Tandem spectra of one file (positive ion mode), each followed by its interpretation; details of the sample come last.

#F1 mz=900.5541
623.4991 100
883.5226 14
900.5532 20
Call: phosphatidylinositol; PI 38:6; C47H79O13P; [M+NH4]+. tR 319 s.

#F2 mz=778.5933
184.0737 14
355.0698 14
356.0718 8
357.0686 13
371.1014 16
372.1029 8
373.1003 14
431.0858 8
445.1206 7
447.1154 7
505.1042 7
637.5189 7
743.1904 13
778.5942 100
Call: Unassigned. tR 338 s.

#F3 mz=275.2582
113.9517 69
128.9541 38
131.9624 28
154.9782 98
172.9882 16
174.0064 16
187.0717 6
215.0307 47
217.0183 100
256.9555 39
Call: No annotation. tR 342 s.

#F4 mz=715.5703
184.0725 96 C5H15NO4P+
574.5098 18
680.5574 30
680.5869 7
715.5698 100 C40H80N2O6P+ precursor
Call: Lipid: SM 35:2;O2 (C40H79N2O6P, [M+H]+). tR 343 s.

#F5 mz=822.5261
184.0762 3
623.4876 5 C37H67O7+
637.5159 66
649.5136 15
740.5026 4 C44H71NO6P+ (loss of CH6O4)
822.5164 100
Call: PS 39:6, C45H76NO10P, [M+H]+; phosphatidylserine by its class-specific fragments. tR 344 s.

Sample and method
Species: Mus musculus
Sample metadata: material: Sciatic Nerve; health: diabetic; genotype: db/db diabetic; method: positive ion mode
Dataset: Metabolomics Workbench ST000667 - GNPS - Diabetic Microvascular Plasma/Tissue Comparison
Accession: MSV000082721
